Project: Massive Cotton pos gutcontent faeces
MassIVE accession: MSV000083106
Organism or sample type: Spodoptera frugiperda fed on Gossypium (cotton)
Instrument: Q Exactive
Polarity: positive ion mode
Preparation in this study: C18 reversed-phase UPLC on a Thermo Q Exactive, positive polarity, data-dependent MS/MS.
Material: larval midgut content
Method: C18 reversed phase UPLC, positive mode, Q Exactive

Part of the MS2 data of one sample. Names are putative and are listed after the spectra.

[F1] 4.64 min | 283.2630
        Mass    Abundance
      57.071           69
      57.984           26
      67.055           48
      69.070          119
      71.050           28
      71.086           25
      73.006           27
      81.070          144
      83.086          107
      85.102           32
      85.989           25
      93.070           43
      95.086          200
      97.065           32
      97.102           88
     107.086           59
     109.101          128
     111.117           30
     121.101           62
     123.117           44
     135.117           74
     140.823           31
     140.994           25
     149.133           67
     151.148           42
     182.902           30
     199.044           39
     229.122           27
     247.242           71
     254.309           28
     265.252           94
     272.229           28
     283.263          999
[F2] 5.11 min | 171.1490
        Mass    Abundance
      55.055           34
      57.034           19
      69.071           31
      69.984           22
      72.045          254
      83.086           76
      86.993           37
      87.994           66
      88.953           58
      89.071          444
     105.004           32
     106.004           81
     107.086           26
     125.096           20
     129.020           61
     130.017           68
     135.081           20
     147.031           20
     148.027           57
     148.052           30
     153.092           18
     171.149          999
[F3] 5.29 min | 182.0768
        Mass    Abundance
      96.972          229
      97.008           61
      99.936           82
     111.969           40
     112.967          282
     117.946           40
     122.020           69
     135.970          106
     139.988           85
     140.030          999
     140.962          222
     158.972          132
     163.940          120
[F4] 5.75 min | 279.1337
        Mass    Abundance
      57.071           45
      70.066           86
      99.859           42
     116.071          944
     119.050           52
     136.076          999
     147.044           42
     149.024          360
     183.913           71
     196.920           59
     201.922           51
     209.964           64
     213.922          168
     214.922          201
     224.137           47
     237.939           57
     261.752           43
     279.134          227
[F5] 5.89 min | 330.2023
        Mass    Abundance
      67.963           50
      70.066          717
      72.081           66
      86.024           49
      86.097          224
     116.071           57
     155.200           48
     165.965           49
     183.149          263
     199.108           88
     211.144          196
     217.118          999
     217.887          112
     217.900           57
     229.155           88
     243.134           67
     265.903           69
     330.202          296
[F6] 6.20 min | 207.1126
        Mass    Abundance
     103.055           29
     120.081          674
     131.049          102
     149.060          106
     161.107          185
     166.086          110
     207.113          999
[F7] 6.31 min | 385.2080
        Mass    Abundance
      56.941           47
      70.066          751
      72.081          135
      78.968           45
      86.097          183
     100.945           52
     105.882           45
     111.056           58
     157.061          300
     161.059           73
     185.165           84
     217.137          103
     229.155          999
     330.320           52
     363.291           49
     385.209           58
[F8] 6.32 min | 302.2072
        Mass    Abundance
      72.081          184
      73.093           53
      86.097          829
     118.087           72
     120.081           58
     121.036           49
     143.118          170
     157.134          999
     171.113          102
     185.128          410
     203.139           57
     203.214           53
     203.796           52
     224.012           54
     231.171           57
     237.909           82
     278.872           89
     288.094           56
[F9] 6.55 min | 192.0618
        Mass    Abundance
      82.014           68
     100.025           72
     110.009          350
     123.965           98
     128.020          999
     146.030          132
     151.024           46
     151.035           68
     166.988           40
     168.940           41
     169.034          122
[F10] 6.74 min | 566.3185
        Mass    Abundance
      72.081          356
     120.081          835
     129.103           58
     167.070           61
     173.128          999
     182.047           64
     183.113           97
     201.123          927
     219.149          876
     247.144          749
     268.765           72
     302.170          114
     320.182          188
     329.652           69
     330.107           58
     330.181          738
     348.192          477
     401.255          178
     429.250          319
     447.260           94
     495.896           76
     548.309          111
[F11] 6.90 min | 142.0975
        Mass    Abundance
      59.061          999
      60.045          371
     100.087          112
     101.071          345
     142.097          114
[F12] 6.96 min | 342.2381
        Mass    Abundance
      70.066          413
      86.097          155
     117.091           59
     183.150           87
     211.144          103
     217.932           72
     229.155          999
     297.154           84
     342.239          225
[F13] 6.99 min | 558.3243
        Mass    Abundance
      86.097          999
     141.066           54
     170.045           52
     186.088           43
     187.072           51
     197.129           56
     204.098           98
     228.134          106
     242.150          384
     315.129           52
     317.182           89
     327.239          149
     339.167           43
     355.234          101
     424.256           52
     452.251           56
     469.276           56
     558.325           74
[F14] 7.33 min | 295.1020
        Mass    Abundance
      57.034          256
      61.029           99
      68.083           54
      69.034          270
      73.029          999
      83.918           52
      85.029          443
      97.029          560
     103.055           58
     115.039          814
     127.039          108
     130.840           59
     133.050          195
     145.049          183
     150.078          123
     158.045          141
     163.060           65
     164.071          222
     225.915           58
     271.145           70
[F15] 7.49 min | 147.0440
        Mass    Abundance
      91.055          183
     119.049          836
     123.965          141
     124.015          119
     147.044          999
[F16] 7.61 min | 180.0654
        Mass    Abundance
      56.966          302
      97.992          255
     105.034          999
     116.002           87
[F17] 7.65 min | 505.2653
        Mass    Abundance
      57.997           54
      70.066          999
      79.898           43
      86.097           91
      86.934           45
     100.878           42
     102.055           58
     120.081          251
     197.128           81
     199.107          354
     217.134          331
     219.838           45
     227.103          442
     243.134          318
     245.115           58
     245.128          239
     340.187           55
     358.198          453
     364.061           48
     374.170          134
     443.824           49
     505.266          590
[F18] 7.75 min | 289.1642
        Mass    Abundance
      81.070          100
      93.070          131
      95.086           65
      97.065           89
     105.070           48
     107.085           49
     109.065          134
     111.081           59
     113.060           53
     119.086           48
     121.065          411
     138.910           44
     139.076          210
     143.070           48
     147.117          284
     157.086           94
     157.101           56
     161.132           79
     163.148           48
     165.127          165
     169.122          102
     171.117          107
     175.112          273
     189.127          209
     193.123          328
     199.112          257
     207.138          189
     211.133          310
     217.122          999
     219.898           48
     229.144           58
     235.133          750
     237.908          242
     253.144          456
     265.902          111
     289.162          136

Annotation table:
F1 (283.2630): Likely formula C18H34O2 ([M+H]+, ion C18H35O2+).
Peaks:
  m/z 283.263 C18H35O2+ (precursor)
  m/z 247.242 C18H31+ (loss of 2 H2O)
  m/z 151.148 C11H19+ (loss of C7H16O2)
  m/z 149.133 C11H17+ (loss of C7H18O2)
  m/z 135.117 C10H15+ (loss of C8H20O2)
  m/z 123.117 C9H15+ (loss of C9H20O2)
  m/z 121.101 C9H13+ (loss of C9H22O2)
  m/z 111.117 C8H15+ (loss of C10H20O2)
  m/z 109.101 C8H13+ (loss of C10H22O2)
  m/z 107.086 C8H11+ (loss of C10H24O2)
  m/z 97.102 C7H13+ (loss of C11H22O2)
  m/z 97.065 C6H9O+ (loss of C12H26O)
  m/z 95.086 C7H11+ (loss of C11H24O2)
  m/z 93.070 C7H9+ (loss of C11H26O2)
  m/z 85.102 C6H13+ (loss of C12H22O2)
  m/z 83.086 C6H11+
  m/z 81.070 C6H9+
  m/z 71.086 C5H11+
  m/z 71.050 C4H7O+
  m/z 69.070 C5H9+
  m/z 67.055 C5H7+
  m/z 57.071 C4H9+
F2 (171.1490): Likely formula C9H18N2O ([M+H]+, ion C9H19N2O+).
Peaks:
  m/z 171.149 C9H19N2O+ (precursor)
  m/z 125.096 C8H13O+ (loss of CH6N2)
  m/z 107.086 C8H11+ (loss of CH8N2O)
  m/z 89.071 C3H9N2O+ (loss of C6H10)
  m/z 83.086 C6H11+ (loss of C3H8N2O)
  m/z 72.045 C3H6NO+ (loss of C6H13N)
  m/z 69.071 C5H9+ (loss of C4H10N2O)
  m/z 57.034 C3H5O+ (loss of C6H14N2)
  m/z 55.055 C4H7+ (loss of C5H12N2O)
Possible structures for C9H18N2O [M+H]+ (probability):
  3-Cyclohexyl-1,1-dimethylurea, CN(C)C(=O)NC1CCCCC1: 10%
  other: 90%
F3 (182.0768): Unknown.
F4 (279.1337): Likely formula C14H18N2O4 ([M+H]+, ion C14H19N2O4+). Likely class: Carboxylic acids and derivatives.
Peaks:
  m/z 279.134 C14H19N2O4+ (precursor)
  m/z 149.024 C8H5O3+ (loss of C6H14N2O)
  m/z 147.044 C9H7O2+ (loss of C5H12N2O2)
  m/z 136.076 C8H10NO+ (loss of C6H9NO3)
  m/z 119.050 C8H7O+ (loss of C6H12N2O3)
  m/z 116.071 C5H10NO2+ (loss of C9H9NO2)
  m/z 70.066 C4H8N+
  m/z 57.071 C4H9+
Possible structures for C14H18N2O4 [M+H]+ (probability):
  tyrosyl-proline, NC(Cc1ccc(O)cc1)C(=O)N1CCCC1C(=O)O: 30%
  other: 70%
F5 (330.2023): Likely formula C15H27N3O5 ([M+H]+, ion C15H28N3O5+). Likely class: Carboxylic acids and derivatives.
Peaks:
  m/z 330.202 C15H28N3O5+ (precursor)
  m/z 243.134 C11H19N2O4+ (loss of C4H9NO)
  m/z 229.155 C11H21N2O3+ (loss of C4H7NO2)
  m/z 217.118 C9H17N2O4+ (loss of C6H11NO)
  m/z 211.144 C11H19N2O2+ (loss of C4H9NO3)
  m/z 199.108 C9H15N2O3+ (loss of C6H13NO2)
  m/z 183.149 C10H19N2O+ (loss of C5H9NO4)
  m/z 116.071 C5H10NO2+
  m/z 86.097 C5H12N+
  m/z 86.024 C3H4NO2+
  m/z 72.081 C4H10N+
  m/z 70.066 C4H8N+
Possible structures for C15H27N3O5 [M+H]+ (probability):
  Ile-Pro-Thr, CCC(C)C(N)C(=O)N1CCCC1C(=O)NC(C(=O)O)C(C)O: 51%
  Leu-Pro-Thr, CC(C)CC(N)C(=O)N1CCCC1C(=O)NC(C(=O)O)C(C)O: 12%
  other: 37%
F6 (207.1126): Likely formula C11H14N2O2 ([M+H]+, ion C11H15N2O2+). Likely class: Carboxylic acids and derivatives.
Peaks:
  m/z 207.113 C11H15N2O2+ (precursor)
  m/z 166.086 C9H12NO2+ (loss of C2H3N)
  m/z 161.107 C10H13N2+ (loss of CH2O2)
  m/z 149.060 C9H9O2+ (loss of C2H6N2)
  m/z 131.049 C9H7O+ (loss of C2H8N2O)
  m/z 120.081 C8H10N+ (loss of C3H5NO2)
  m/z 103.055 C8H7+ (loss of C3H8N2O2)
Possible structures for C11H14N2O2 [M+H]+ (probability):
  CC(=N)NC(Cc1ccccc1)C(=O)O (in silico): 20%
  other: 80%
F7 (385.2080): Likely formula C17H28N4O6 ([M+H]+, ion C17H29N4O6+).
Peaks:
  m/z 385.209 C17H29N4O6+ (precursor)
  m/z 229.155 C11H21N2O3+ (loss of C6H8N2O3)
  m/z 185.165 C10H21N2O+
  m/z 161.059 C10H9O2+
  m/z 157.061 C6H9N2O3+
  m/z 111.056 C5H7N2O+
  m/z 86.097 C5H12N+
  m/z 72.081 C4H10N+
  m/z 70.066 C4H8N+
F8 (302.2072): Likely formula C14H27N3O4 ([M+H]+, ion C14H28N3O4+).
Peaks:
  m/z 231.171 C11H23N2O3+ (loss of C3H5NO)
  m/z 185.128 C9H17N2O2+ (loss of C5H11NO2)
  m/z 171.113 C8H15N2O2+ (loss of C6H13NO2)
  m/z 157.134 C8H17N2O+ (loss of C6H11NO3)
  m/z 143.118 C7H15N2O+ (loss of C7H13NO3)
  m/z 120.081 C8H10N+ (loss of C6H18N2O4)
  m/z 118.087 C5H12NO2+ (loss of C9H16N2O2)
  m/z 86.097 C5H12N+
  m/z 72.081 C4H10N+
Possible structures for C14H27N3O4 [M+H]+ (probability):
  Ala-Ile-Val, CCC(C)C(NC(=O)C(C)N)C(=O)NC(C(=O)O)C(C)C: 55%
  Ala-Leu-Val, CC(C)CC(NC(=O)C(C)N)C(=O)NC(C(=O)O)C(C)C: 6%
  other: 39%
F9 (192.0618): Not annotated.
F10 (566.3185): Likely formula C27H43N5O8 ([M+H]+, ion C27H44N5O8+). Likely class: Carboxylic acids and derivatives.
Peaks:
  m/z 548.309 C27H42N5O7+ (loss of H2O)
  m/z 447.260 C23H35N4O5+ (loss of C4H9NO3)
  m/z 330.181 C15H26N2O6+•
  m/z 320.182 C13H26N3O6+
  m/z 247.144 C14H19N2O2+
  m/z 201.123 C9H17N2O3+
  m/z 183.113 C9H15N2O2+
  m/z 173.128 C8H17N2O2+
  m/z 167.070 C9H11O3+
  m/z 129.103 C6H13N2O+
  m/z 120.081 C8H10N+
  m/z 72.081 C4H10N+
Possible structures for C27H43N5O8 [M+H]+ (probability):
  CC(C)C(NC(=O)C(N)Cc1ccccc1)C(=O)NC(C(=O)NC(C(=O)NC(C(=O)O)C(C)O)C(C)C)C(C)O (in silico): 15%
  CC(C)C(NC(=O)C(NC(=O)C(NC(=O)C(NC(=O)C(N)Cc1ccccc1)C(C)C)C(C)O)C(C)O)C(=O)O (in silico): 3%
  other: 82%
F11 (142.0975): Ion formula C6H12N3O+; adduct and structure open. Likely class: Carboxylic acids and derivatives. Estimated probability 0.98.
Peaks:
  m/z 142.097 C6H12N3O+ (precursor)
  m/z 101.071 C4H9N2O+ (loss of C2H3N)
  m/z 100.087 C4H10N3+ (loss of C2H2O)
  m/z 60.045 C2H6NO+ (loss of C4H6N2)
  m/z 59.061 C2H7N2+ (loss of C4H5NO)
F12 (342.2381): [M+H]+, C17H31N3O4, CCC(C)C(N)C(=O)N1CCCC1C(=O)NC(C(=O)O)C(C)CC, diprotin A [level 2] Isomers are not excluded. Compound class: Carboxylic acids and derivatives.
Peaks:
  m/z 342.239 C17H32N3O4+ (precursor)
  m/z 229.155 C11H21N2O3+ (loss of C6H11NO)
  m/z 211.144 C11H19N2O2+ (loss of C6H13NO2)
  m/z 183.150 C10H19N2O+ (loss of C7H13NO3)
  m/z 86.097 C5H12N+
  m/z 70.066 C4H8N+
F13 (558.3243): Likely formula C24H43N7O8 ([M+H]+, ion C24H44N7O8+). Estimated probability 1.00.
Peaks:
  m/z 558.325 C24H44N7O8+ (precursor)
  m/z 452.251 C21H34N5O6+ (loss of C3H10N2O2)
  m/z 424.256 C20H34N5O5+ (loss of C4H10N2O3)
  m/z 339.167 C15H23N4O5+
  m/z 327.239 C16H31N4O3+
  m/z 317.182 C13H25N4O5+
  m/z 242.150 C11H20N3O3+
  m/z 228.134 C10H18N3O3+
  m/z 204.098 C7H14N3O4+
  m/z 197.129 C10H17N2O2+
  m/z 187.072 C7H11N2O4+
  m/z 186.088 C7H12N3O3+
  m/z 170.045 C7H8NO4+
  m/z 141.066 C6H9N2O2+
  m/z 86.097 C5H12N+
F14 (295.1020): Ion formula C11H19O9+; adduct and structure open.
Peaks:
  m/z 163.060 C6H11O5+ (loss of C5H8O4)
  m/z 145.049 C6H9O4+ (loss of C5H10O5)
  m/z 133.050 C5H9O4+ (loss of C6H10O5)
  m/z 127.039 C6H7O3+ (loss of C5H12O6)
  m/z 115.039 C5H7O3+ (loss of C6H12O6)
  m/z 103.055 C8H7+ (loss of C3H12O9)
  m/z 97.029 C5H5O2+ (loss of C6H14O7)
  m/z 85.029 C4H5O2+
  m/z 73.029 C3H5O2+
  m/z 69.034 C4H5O+
  m/z 61.029 C2H5O2+
  m/z 57.034 C3H5O+
Possible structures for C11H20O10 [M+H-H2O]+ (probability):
  Vicianose, OC1COC(OCC2OC(O)C(O)C(O)C2O)C(O)C1O: 15%
  O=CC(O)C(O)C(O)COC1OC(CO)C(O)C(O)C1O: 3%
  other: 82%
F15 (147.0440): Ion formula C9H7O2+; adduct and structure open.
Peaks:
  m/z 147.044 C9H7O2+ (precursor)
  m/z 119.049 C8H7O+ (loss of CO)
  m/z 91.055 C7H7+ (loss of C2O2)
F16 (180.0654): Ion formula C9H10NO3+; adduct and structure open. Likely class: Benzene and substituted derivatives.
Peaks:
  m/z 105.034 C7H5O+ (loss of C2H5NO2)
F17 (505.2653): Likely formula C25H36N4O7 ([M+H]+, ion C25H37N4O7+).
Peaks:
  m/z 505.266 C25H37N4O7+ (precursor)
  m/z 358.198 C16H28N3O6+ (loss of C9H9NO)
  m/z 340.187 C16H26N3O5+ (loss of C9H11NO2)
  m/z 243.134 C11H19N2O4+
  m/z 227.103 C10H15N2O4+
  m/z 217.134 C13H17N2O+
  m/z 199.107 C9H15N2O3+
  m/z 197.128 C10H17N2O2+
  m/z 120.081 C8H10N+
  m/z 102.055 C4H8NO2+
  m/z 86.097 C5H12N+
  m/z 70.066 C4H8N+
F18 (289.1642): Likely formula C14H24O6 ([M+H]+, ion C14H25O6+).
Peaks:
  m/z 253.144 C14H21O4+ (loss of 2 H2O)
  m/z 235.133 C14H19O3+ (loss of 3 H2O)
  m/z 229.144 C12H21O4+ (loss of C2H4O2)
  m/z 217.122 C14H17O2+ (loss of H8O4)
  m/z 211.133 C12H19O3+ (loss of C2H6O3)
  m/z 207.138 C13H19O2+ (loss of CH6O4)
  m/z 199.112 C14H15O+ (loss of H10O5)
  m/z 193.123 C12H17O2+ (loss of C2H8O4)
  m/z 189.127 C13H17O+ (loss of CH8O5)
  m/z 175.112 C12H15O+ (loss of C2H10O5)
  m/z 171.117 C13H15+ (loss of CH10O6)
  m/z 169.122 C10H17O2+ (loss of C4H8O4)
  m/z 165.127 C11H17O+ (loss of C3H8O5)
  m/z 163.148 C12H19+ (loss of C2H6O6)
  m/z 161.132 C12H17+ (loss of C2H8O6)
  m/z 157.101 C12H13+ (loss of C2H12O6)
  m/z 157.086 C8H13O3+ (loss of C6H12O3)
  m/z 147.117 C11H15+ (loss of C3H10O6)
  m/z 143.070 C7H11O3+ (loss of C7H14O3)
  m/z 139.076 C8H11O2+ (loss of C6H14O4)
  m/z 121.065 C8H9O+ (loss of C6H16O5)
  m/z 119.086 C9H11+ (loss of C5H14O6)
  m/z 113.060 C6H9O2+ (loss of C8H16O4)
  m/z 111.081 C7H11O+ (loss of C7H14O5)
  m/z 109.065 C7H9O+ (loss of C7H16O5)
  m/z 107.085 C8H11+ (loss of C6H14O6)
  m/z 105.070 C8H9+ (loss of C6H16O6)
  m/z 97.065 C6H9O+ (loss of C8H16O5)
  m/z 95.086 C7H11+ (loss of C7H14O6)
  m/z 93.070 C7H9+ (loss of C7H16O6)
  m/z 81.070 C6H9+
Possible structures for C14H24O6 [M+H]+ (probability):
  3,10-dihydroxy-4,9-dimethyldodec-6-enedioic acid, CC(CC=CCC(C)C(O)CC(=O)O)C(O)CC(=O)O: 22%
  other: 78%
